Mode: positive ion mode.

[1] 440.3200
strong (>30%): 115.0751 [C6H11O2+] 117.0907 [C6H13O2+] 175.1325 [C9H19O3+]
medium (5-30%): 97.0646 [C6H9O+] 131.0700 [C6H11O3+] 173.1170 [C9H17O3+] 231.1582 [C12H23O4+] 233.1740 [C12H25O4+]
weak (<5%): 101.0959 [C6H13O+] 405.1847
Annotation: C21H46NO8+; most likely C21H42O8 as [M+NH4]+. No structure assigned. Class: Organooxygen compounds. (p = 0.95). Retention 7.1 min.
Possible structures for C21H42O8 [M+NH4]+ (probability): CC(O)COC(C)COC(C)COC(C)COC(C)COC(C)COCC1CO1 (in silico) 13%; not listed 87%

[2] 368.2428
strong (>30%): 333.2048 [C20H29O4+ (H2O + NH3 lost)]
medium (5-30%): 113.0958 [C7H13O+] 145.0645 [C10H9O+] 269.1889 [C19H25O+ (CH9NO4 lost)] 287.1630 [C18H23O3+ (C2H11NO2 lost)] 287.1989 [C19H27O2+ (CH7NO3 lost)] 305.1733 [C18H25O4+ (C2H9NO lost)] 315.1942 [C20H27O3+ (2 H2O + NH3 lost)] 333.1685 351.1779
Annotation: C20H34NO5+; most likely C20H30O5 as [M+NH4]+. No structure assigned. (p = 0.99). Retention 7.7 min.

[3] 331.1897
strong (>30%): 105.0696 [C8H9+] 285.1842 [C19H25O2+ (CH2O2 lost)] 313.1426 313.1792 [C20H25O3+ (H2O lost)] 331.1890 [C20H27O4+ precursor]
medium (5-30%): 81.0698 [C6H9+] 93.0697 [C7H9+] 95.0853 [C7H11+] 107.0854 [C8H11+] 119.0853 [C9H11+]
Annotation: Ion formula C20H27O4+; adduct and structure open. (p = 1.00). Retention 7.3 min.

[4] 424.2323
strong (>30%): 347.1848 [C20H27O5+ (C2H7NO2 lost)]
medium (5-30%): 93.0697 [C7H9+] 105.0698 [C8H9+] 139.0751 [C8H11O2+] 145.1010 153.0908 [C9H13O2+] 271.1685 [C18H23O2+] 283.1683 [C19H23O2+] 311.1633 [C20H23O3+] 329.1741 [C20H25O4+ (C2H9NO3 lost)]
Annotation: C22H34NO7+; most likely C22H30O7 as [M+NH4]+. No structure assigned. (p = 0.99). Retention 7.5 min.

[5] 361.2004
strong (>30%): 111.0438 [C6H7O2+] 361.1998 [C21H29O5+ precursor]
medium (5-30%): 131.0852 [C10H11+] 139.0750 [C8H11O2+] 145.1008 187.1114 [C13H15O+] 283.1681 [C19H23O2+ (C2H6O3 lost)] 299.1631 [C19H23O3+ (C2H6O2 lost)] 317.1737 [C19H25O4+ (C2H4O lost)] 347.1847 [C20H27O5+ (CH2 lost)]
Annotation: Ion formula C21H29O5+; adduct and structure open. (p = 1.00). Retention 7.2 min.

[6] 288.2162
strong (>30%): 81.0698 [C6H9+] 109.1010 [C8H13+] 155.1063 [C9H15O2+]
medium (5-30%): 99.0438 [C5H7O2+] 99.0802 [C6H11O+] 137.0958 [C9H13O+] 253.1788 [C15H25O3+ (H2O + NH3 lost)] 270.1573 271.1893 [C15H27O4+ (NH3 lost)]
weak (<5%): 235.1688 [C15H23O2+ (2 H2O + NH3 lost)]
Annotation: Ion formula C15H30NO4+; adduct and structure open. (p = 1.00). Retention 7.2 min.

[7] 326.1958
strong (>30%): 133.1009 159.1166 205.1220 [C13H17O2+] 249.1480 [C15H21O3+ (C2H7NO2 lost)] 291.1582 [C17H23O4+ (H2O + NH3 lost)] 309.1685 [C17H25O5+ (NH3 lost)]
medium (5-30%): 187.1115 273.1479 [C17H21O3+ (2 H2O + NH3 lost)] 273.1840 291.1943
Annotation: C17H28NO5+; most likely C17H24O5 as [M+NH4]+. No structure assigned. (p = 0.97). Retention 7.4 min.

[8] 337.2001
strong (>30%): 99.0802 [C6H11O+] 127.0750 [C7H11O2+] 337.2003 [C19H29O5+ precursor]
medium (5-30%): 81.0699 [C6H9+] 95.0853 [C7H11+] 107.0853 [C8H11+] 159.1165 273.1847 [C18H25O2+ (CH2O2 + H2O lost)] 301.1794 [C19H25O3+ (2 H2O lost)] 319.1903 [C19H27O4+ (H2O lost)]
Annotation: Ion formula C19H29O5+; adduct and structure open. (p = 0.94). Retention 7.7 min.

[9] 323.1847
strong (>30%): 95.0853 [C7H11+] 107.0852 [C8H11+] 109.1010 [C8H13+] 121.1009 145.1008 259.1684 [C17H23O2+ (CH2O2 + H2O lost)] 287.1631 [C18H23O3+ (2 H2O lost)] 305.1735 [C18H25O4+ (H2O lost)] 323.1854 [C18H27O5+ precursor]
medium (5-30%): 81.0699 [C6H9+]
Annotation: Ion formula C18H27O5+; adduct and structure open. (p = 1.00). Retention 7.1 min.

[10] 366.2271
strong (>30%): 111.0438 [C6H7O2+] 285.1837 [C19H25O2+ (CH7NO3 lost)] 313.1785 [C20H25O3+ (2 H2O + NH3 lost)] 331.1894 [C20H27O4+ (H2O + NH3 lost)]
medium (5-30%): 105.0697 [C8H9+] 119.0852 [C9H11+] 205.1218 [C13H17O2+] 229.1218 295.1681 [C20H23O2+ (H9NO3 lost)] 349.2003 [C20H29O5+ (NH3 lost)]
Annotation: C20H32NO5+; most likely C20H28O5 as [M+NH4]+. No structure assigned. Class: Prenol lipids. (p = 0.99). Retention 7.6 min.
Possible structures for C20H28O5 [M+NH4]+ (probability): CC1CC(O)C2(C)C(C(=O)O)=CCCC2C1(C)CCC1=CCOC1=O 14%; CC1=CCCC2C1(C(=O)O)CCC(C)C2(C)CCC1=CC(O)OC1=O 4%; not listed 82%

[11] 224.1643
strong (>30%): 224.1640 [C13H22NO2+ precursor]
medium (5-30%): 87.0439 [C4H7O2+] 103.0751 [C5H11O2+] 109.1009 [C8H13+] 207.1375 [C13H19O2+ (NH3 lost)]
weak (<5%): 151.0750 [C9H11O2+ (C4H11N lost)] 165.1271 [C11H17O+ (C2H5NO lost)] 180.1743 [C12H22N+ (CO2 lost)] 182.1534 [C11H20NO+ (C2H2O lost)] 189.1268 [C13H17O+ (H2O + NH3 lost)]
Annotation: Ion formula C13H22NO2+; adduct and structure open. (p = 0.93). Retention 7.1 min.

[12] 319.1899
strong (>30%): 119.0853 [C9H11+] 145.1009 189.1270 [C13H17O+] 201.1270 [C14H17O+] 301.1790 [C19H25O3+ (H2O lost)] 319.1887 [C19H27O4+ precursor]
medium (5-30%): 131.0853 [C10H11+] 173.1323 [C13H17+] 197.1321 [C15H17+] 215.1430 [C15H19O+]
Annotation: Ion formula C19H27O4+; adduct and structure open. (p = 1.00). Retention 7.4 min.

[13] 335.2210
strong (>30%): 81.0698 [C6H9+] 95.0853 [C7H11+] 107.0853 [C8H11+] 109.1009 [C8H13+] 119.0852 [C9H11+] 125.0958 [C8H13O+] 271.1686 [C18H23O2+ (C2H8O2 lost)] 299.1631 317.1735 317.2104 [C20H29O3+ (H2O lost)]
Annotation: Ion formula C20H31O4+; adduct and structure open. (p = 1.00). Retention 7.2 min.

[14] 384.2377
strong (>30%): 89.0596 [C4H9O2+] 285.1839 [C19H25O2+ (CH9NO4 lost)] 303.1942 [C19H27O3+ (CH7NO3 lost)] 313.1785 [C20H25O3+ (H9NO3 lost)] 331.1895 [C20H27O4+ (2 H2O + NH3 lost)] 349.1625 349.2006 [C20H29O5+ (H2O + NH3 lost)]
medium (5-30%): 95.0854 [C7H11+] 107.0853 [C8H11+] 159.1375 [C9H19O2+]
Annotation: C20H34NO6+; most likely C20H30O6 as [M+NH4]+. No structure assigned. (p = 0.96). Retention 7.3 min.

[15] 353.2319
strong (>30%): 95.0853 [C7H11+] 107.0854 [C8H11+] 109.1011 [C8H13+] 119.0853 [C9H11+] 121.1010 147.1165 159.1165 299.1999 [C20H27O2+ (3 H2O lost)] 317.2105 [C20H29O3+ (2 H2O lost)] 335.2212 [C20H31O4+ (H2O lost)]
Annotation: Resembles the [M+H-H2O]+ spectrum of FA 18:2;O3 (m/z 311.2217); the precursor differs by +C2H2O. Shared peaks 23, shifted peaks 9. Ion formula C20H33O5+. Treat the relationship as a lead only. Retention 7.1 min.

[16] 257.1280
strong (>30%): 228.0884 [C13H12N2O2+•] 229.0977 [C13H13N2O2+ (C2H4 lost)] 229.1332 [C14H17N2O+ (CO lost)] 242.1045 [C14H14N2O2+•] 257.1284 [C15H17N2O2+ precursor]
medium (5-30%): 184.1116 [C13H14N+ (C2H3NO2 lost)] 200.0936 [C12H12N2O+•] 201.1386 [C13H17N2+ (C2O2 lost)] 212.1066 [C14H14NO+ (CH3NO lost)] 241.0965 [C14H13N2O2+ (CH4 lost)]
Annotation: Ion formula C15H17N2O2+; adduct and structure open. (p = 1.00). Retention 7.2 min.

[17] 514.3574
strong (>30%): 131.0700 [C6H11O3+] 189.1118 [C9H17O4+]
medium (5-30%): 97.0646 [C6H9O+] 103.0752 [C5H11O2+] 115.0752 [C6H11O2+] 117.0908 [C6H13O2+] 175.1328 [C9H19O3+] 247.1531 [C12H23O5+]
weak (<5%): 229.1414 447.3432
Annotation: C24H52NO10+; most likely C24H48O10 as [M+NH4]+. No structure assigned. (p = 0.93). Retention 7.6 min.
Possible structures for C24H48O10 [M+NH4]+ (probability): CC(O)COC(C)COC(C)COC(C)COC(C)COC(C)COC(C)COC(C)C(=O)O (in silico) 13%; CC(O)COC(C)COC(C)COC(C)COC(C)COC(C)COC(C)COCCC(=O)O 10%; CC(O)COC(C)COC(C)COC(C)C(=O)OC(C)COC(C)COC(C)COC(C)CO 4%; not listed 73%

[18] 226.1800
strong (>30%): 208.1693 [C13H22NO+ (H2O lost)] 226.1798 [C13H24NO2+ precursor]
medium (5-30%): 180.1743 [C12H22N+ (CH2O2 lost)]
weak (<5%): 83.0855 95.0854 110.0963 [C7H12N+] 138.0910 [C8H12NO+ (C5H12O lost)] 198.1848 [C12H24NO+ (CO lost)]
Annotation: C13H24NO2+; most likely C13H23NO2 as [M+H]+. No structure assigned. (p = 0.87). Retention 7.4 min.

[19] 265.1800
strong (>30%): 95.0854 [C7H11+] 109.1010 [C8H13+] 173.1321 [C13H17+ (C3H8O3 lost)] 201.1270 [C14H17O+ (C2H8O2 lost)] 205.1217 [C13H17O2+ (C3H8O lost)] 219.1376 [C14H19O2+ (C2H6O lost)] 221.0957 247.1323 247.1689 [C16H23O2+ (H2O lost)] 265.1790 [C16H25O3+ precursor]
Annotation: Ion formula C16H25O3+; adduct and structure open. (p = 1.00). Retention 7.6 min.

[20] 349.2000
strong (>30%): 107.0853 [C8H11+] 165.0545 [C9H9O3+] 285.1841 [C19H25O2+ (CH2O2 + H2O lost)] 313.1788 [C20H25O3+ (2 H2O lost)] 331.1894 [C20H27O4+ (H2O lost)] 349.1987 [C20H29O5+ precursor]
medium (5-30%): 93.0697 [C7H9+] 95.0854 [C7H11+] 109.1010 [C8H13+] 133.1009
Annotation: C20H29O5+; most likely C20H28O5 as [M+H]+. No structure assigned. (p = 0.72). Retention 7.2 min.

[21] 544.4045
strong (>30%): 103.0751 [C5H11O2+] 117.0907 [C6H13O2+] 175.1324 [C9H19O3+]
medium (5-30%): 99.0800 [C6H11O+] 101.0595 [C5H9O2+] 101.0958 [C6H13O+] 115.0751 [C6H11O2+] 161.1169 [C8H17O3+] 219.1586 [C11H23O4+] 233.1740 [C12H25O4+]
Annotation: C26H58NO10+; most likely C26H54O10 as [M+NH4]+. No structure assigned. (p = 0.97). Retention 7.7 min.
Possible structures for C26H54O10 [M+NH4]+ (probability): CC(O)COC(C)COC(C)COC(C)COC(C)COC(C)COC(C)COC(C)COCCO (in silico) 15%; CCOCC(O)COC(C)COC(C)COC(C)COC(C)COC(C)COC(C)COC(C)CO 5%; CC(CO)OCC(C)OCC(C)OCC(C)OCC(C)OCC(C)OCC(C)OCC(C)OCCO (in silico) 5%; not listed 75%

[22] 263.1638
strong (>30%): 263.1636 [C16H23O3+ precursor]
medium (5-30%): 119.0854 [C9H11+] 133.1009 147.0801 [C10H11O+] 161.0959 [C11H13O+] 199.1477 [C15H19+ (CH2O2 + H2O lost)] 203.1427 [C14H19O+ (C2H4O2 lost)] 217.1583 [C15H21O+ (CH2O2 lost)] 245.1169 245.1535 [C16H21O2+ (H2O lost)]
Annotation: Ion formula C16H23O3+; adduct and structure open. (p = 1.00). Retention 7.5 min.

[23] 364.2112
strong (>30%): 329.1738 [C20H25O4+ (H2O + NH3 lost)] 347.1846 [C20H27O5+ (NH3 lost)]
medium (5-30%): 105.0696 [C8H9+] 107.0852 [C8H11+] 139.0750 [C8H11O2+] 145.1008 283.1683 [C19H23O2+ (CH7NO3 lost)] 311.1637 [C20H23O3+ (2 H2O + NH3 lost)]
weak (<5%): 93.0696 [C7H9+] 301.1790 [C19H25O3+ (CH5NO2 lost)]
Annotation: C20H30NO5+; most likely C20H26O5 as [M+NH4]+. No structure assigned. (p = 0.99). Retention 7.7 min.

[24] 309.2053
strong (>30%): 85.1011 [C6H13+] 95.0854 [C7H11+] 97.0646 [C6H9O+] 107.0853 [C8H11+] 109.1011 [C8H13+] 113.0959 [C7H13O+] 155.1064 [C9H15O2+] 227.1790 [C17H23+ (CH6O4 lost)] 273.1841 [C18H25O2+ (2 H2O lost)] 291.1945 [C18H27O3+ (H2O lost)]
Annotation: Ion formula C18H29O4+; adduct and structure open. (p = 1.00). Retention 7.4 min.

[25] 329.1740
strong (>30%): 93.0697 [C7H9+] 95.0853 [C7H11+] 105.0697 [C8H9+] 107.0852 [C8H11+] 119.0852 [C9H11+] 121.1009 145.1009 283.1675 [C19H23O2+ (CH2O2 lost)] 311.1633 [C20H23O3+ (H2O lost)] 329.1735 [C20H25O4+ precursor]
Annotation: Ion formula C20H25O4+; adduct and structure open. (p = 0.99) Possibly an in-source product of scan 23. Retention 7.7 min.

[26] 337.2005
strong (>30%): 95.0853 [C7H11+] 107.0853 [C8H11+] 109.1010 [C8H13+] 119.0853 [C9H11+] 173.1322 [C13H17+] 235.1323 [C14H19O3+] 273.1851 [C18H25O2+ (CH2O2 + H2O lost)] 301.1799 [C19H25O3+ (2 H2O lost)] 319.1906 [C19H27O4+ (H2O lost)] 337.1995 [C19H29O5+ precursor]
Annotation: Ion formula C19H29O5+; adduct and structure open. (p = 0.95). Retention 7.3 min.

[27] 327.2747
strong (>30%): 212.1753 [C11H22N3O+] 327.2745 [C17H35N4O2+ precursor]
medium (5-30%): 93.0697 [C7H9+] 95.0853 [C7H11+] 107.0853 [C8H11+] 152.1430 [C10H18N+] 170.1536 [C10H20NO+] 267.2421 [C16H31N2O+ (CH4N2O lost)] 268.2265 [C16H30NO2+ (CH5N3 lost)] 310.2477 [C17H32N3O2+ (NH3 lost)]
Annotation: C17H35N4O2+; most likely C17H34N4O2 as [M+H]+. No structure assigned. (p = 0.93). Retention 7.2 min.

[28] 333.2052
strong (>30%): 145.0645 [C10H9O+] 333.2044 [C20H29O4+ precursor]
medium (5-30%): 95.0853 [C7H11+] 107.0852 [C8H11+] 109.1009 [C8H13+] 227.1427 [C16H19O+] 269.1890 [C19H25O+ (CH2O2 + H2O lost)] 297.1837 [C20H25O2+ (2 H2O lost)] 315.1602 315.1945 [C20H27O3+ (H2O lost)]
Annotation: Ion formula C20H29O4+; adduct and structure open. (p = 1.00). Retention 7.8 min.

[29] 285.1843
strong (>30%): 105.0697 [C8H9+] 111.0438 [C6H7O2+] 119.0853 [C9H11+] 285.1846 [C19H25O2+ precursor]
medium (5-30%): 81.0699 [C6H9+] 95.0853 [C7H11+] 107.0853 [C8H11+] 133.1009 187.1476 [C14H19+ (C5H6O2 lost)] 267.1395
Annotation: Ion formula C19H25O2+; adduct and structure open. (p = 0.98). Retention 7.6 min.

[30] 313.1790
strong (>30%): 91.0541 [C7H7+] 93.0697 [C7H9+] 95.0853 [C7H11+] 105.0697 [C8H9+] 111.0438 [C6H7O2+] 119.0853 [C9H11+] 133.1009 285.1477 [C18H21O3+ (C2H4 lost)] 295.1699 [C20H23O2+ (H2O lost)] 313.1804 [C20H25O3+ precursor]
Annotation: Ion formula C20H25O3+; adduct and structure open. (p = 0.98). Retention 7.6 min.
